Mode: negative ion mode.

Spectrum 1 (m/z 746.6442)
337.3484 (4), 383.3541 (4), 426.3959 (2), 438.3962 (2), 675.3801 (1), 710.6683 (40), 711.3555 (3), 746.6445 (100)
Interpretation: [M+Cl]- of Cer 44:0;O4, C44H89NO5.
Peak formulas, by exact mass: 746.6445 = C44H89ClNO5- (precursor); 710.6683 = C44H88NO5- (loss of HCl); 426.3959 = C26H52NO3-; 383.3541 = C24H47O3-; 337.3484 = C23H45O-

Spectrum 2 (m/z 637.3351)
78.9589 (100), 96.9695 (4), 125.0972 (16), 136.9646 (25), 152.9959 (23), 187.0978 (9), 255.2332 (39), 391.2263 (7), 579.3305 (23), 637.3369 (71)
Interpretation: Ion C30H54O12P-, likely [M-H]- of C30H55O12P; structure open. Likely class: Glycerophospholipids.
Structure candidates for C30H55O12P [M-H]-, most likely first: CCCCCCCCCCCCCCCC(=O)OCC(COP(=O)(O)OCC(=O)O)OC(=O)CCCCCCCC(=O)O (in silico) 0.19; none of these 0.81
Peak formulas, by exact mass: 637.3369 = C30H54O12P- (precursor); 579.3305 = C28H52O10P- (loss of C2H2O2); 391.2263 = C19H36O6P-; 255.2332 = C16H31O2-; 187.0978 = C9H15O4-; 152.9959 = C3H6O5P-; 136.9646 = C2H2O5P-; 125.0972 = C8H13O-; 96.9695 = H2O4P-; 78.9589 = O3P-

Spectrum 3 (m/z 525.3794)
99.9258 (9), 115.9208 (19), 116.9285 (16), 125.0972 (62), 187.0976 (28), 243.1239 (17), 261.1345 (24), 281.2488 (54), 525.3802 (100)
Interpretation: Composition C30H53O7-; not identified further. Likely class: Glycerolipids.
Peak formulas, by exact mass: 525.3802 = C30H53O7- (precursor); 281.2488 = C18H33O2-; 261.1345 = C12H21O6-; 243.1239 = C12H19O5-; 187.0976 = C9H15O4-; 125.0972 = C8H13O-

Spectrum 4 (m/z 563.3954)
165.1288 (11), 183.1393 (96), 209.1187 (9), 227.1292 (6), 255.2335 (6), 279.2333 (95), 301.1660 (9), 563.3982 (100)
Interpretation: Ion C33H55O7-, likely [M-H]- of C33H56O7; structure open.
Peak formulas, by exact mass: 563.3982 = C33H55O7- (precursor); 301.1660 = C15H25O6-; 279.2333 = C18H31O2-; 255.2335 = C16H31O2-; 227.1292 = C12H19O4-; 209.1187 = C12H17O3-; 183.1393 = C11H19O2-; 165.1288 = C11H17O-

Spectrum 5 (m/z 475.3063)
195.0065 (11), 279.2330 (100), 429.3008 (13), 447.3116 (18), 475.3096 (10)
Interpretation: Composition C28H43O6-; not identified further.
Peak formulas, by exact mass: 475.3096 = C28H43O6- (precursor); 447.3116 = C27H43O5- (loss of CO); 429.3008 = C27H41O4- (loss of CH2O2); 279.2330 = C18H31O2-

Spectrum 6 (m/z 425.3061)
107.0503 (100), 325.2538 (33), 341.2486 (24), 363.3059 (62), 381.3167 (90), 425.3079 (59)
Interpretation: Ion C28H41O3-, likely [M-H]- of C28H42O3; structure open.
Peak formulas, by exact mass: 425.3079 = C28H41O3- (precursor); 381.3167 = C27H41O- (loss of CO2); 363.3059 = C27H39- (loss of CH2O3); 341.2486 = C23H33O2- (loss of C5H8O); 325.2538 = C23H33O-; 107.0503 = C7H7O-

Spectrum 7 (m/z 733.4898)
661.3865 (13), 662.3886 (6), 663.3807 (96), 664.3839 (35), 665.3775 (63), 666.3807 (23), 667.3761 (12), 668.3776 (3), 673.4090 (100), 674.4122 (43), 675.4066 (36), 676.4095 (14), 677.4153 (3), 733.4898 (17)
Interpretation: Unknown.

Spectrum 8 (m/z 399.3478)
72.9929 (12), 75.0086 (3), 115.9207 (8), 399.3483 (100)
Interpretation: Composition C24H47O4-; not identified further.
Peak formulas, by exact mass: 399.3483 = C24H47O4- (precursor); 75.0086 = C2H3O3-; 72.9929 = C2HO3-

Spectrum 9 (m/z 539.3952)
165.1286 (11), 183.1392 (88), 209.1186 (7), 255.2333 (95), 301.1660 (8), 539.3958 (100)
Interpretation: Composition C31H55O7-; not identified further. Likely class: Glycerolipids.
Peak formulas, by exact mass: 539.3958 = C31H55O7- (precursor); 301.1660 = C15H25O6-; 255.2333 = C16H31O2-; 209.1186 = C12H17O3-; 183.1392 = C11H19O2-; 165.1286 = C11H17O-

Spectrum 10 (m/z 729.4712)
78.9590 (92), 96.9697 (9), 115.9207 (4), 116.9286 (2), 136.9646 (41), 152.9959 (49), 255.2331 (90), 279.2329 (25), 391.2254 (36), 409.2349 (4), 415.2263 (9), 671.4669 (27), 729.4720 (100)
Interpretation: Ion C39H70O10P-, likely [M-H]- of C39H71O10P; structure open. Likely class: Glycerophospholipids.
Structure candidates for C39H71O10P [M-H]-, most likely first: CCCCCC=CCC=CCCCCCCCC(=O)OC(COC(=O)CCCCCCCCCCCCCCC)COP(=O)(O)OCC(=O)O (in silico) 0.20; none of these 0.80
Peak formulas, by exact mass: 729.4720 = C39H70O10P- (precursor); 671.4669 = C37H68O8P- (loss of C2H2O2); 415.2263 = C21H36O6P-; 391.2254 = C19H36O6P-; 279.2329 = C18H31O2-; 255.2331 = C16H31O2-; 152.9959 = C3H6O5P-; 136.9646 = C2H2O5P-; 96.9697 = H2O4P-; 78.9590 = O3P-

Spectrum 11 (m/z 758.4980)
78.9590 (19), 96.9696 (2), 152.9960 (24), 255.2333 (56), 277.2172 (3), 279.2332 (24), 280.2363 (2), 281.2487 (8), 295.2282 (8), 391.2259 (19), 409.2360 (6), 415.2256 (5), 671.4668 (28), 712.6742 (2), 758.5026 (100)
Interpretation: Fragments are those of a phosphatidylserine. Mass fits PS 16:0_18:2, C40H74NO10P, as [M-H]-.
Peak formulas, by exact mass: 758.5026 = C40H73NO10P- (precursor); 671.4668 = C37H68O8P- (loss of C3H5NO2); 415.2256 = C21H36O6P-; 409.2360 = C19H38O7P-; 391.2259 = C19H36O6P-; 295.2282 = C18H31O3-; 281.2487 = C18H33O2-; 279.2332 = C18H31O2-; 277.2172 = C18H29O2-; 255.2333 = C16H31O2-; 152.9960 = C3H6O5P-; 78.9590 = O3P-

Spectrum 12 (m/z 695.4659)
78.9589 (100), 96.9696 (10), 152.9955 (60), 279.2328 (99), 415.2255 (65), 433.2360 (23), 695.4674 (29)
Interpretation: Fragments are those of a phosphatidic acid. Mass fits PA 18:2_18:2, C39H69O8P, as [M-H]-.
Peak formulas, by exact mass: 695.4674 = C39H68O8P- (precursor); 433.2360 = C21H38O7P-; 415.2255 = C21H36O6P-; 279.2328 = C18H31O2-; 152.9955 = C3H6O5P-; 96.9696 = H2O4P-; 78.9589 = O3P-
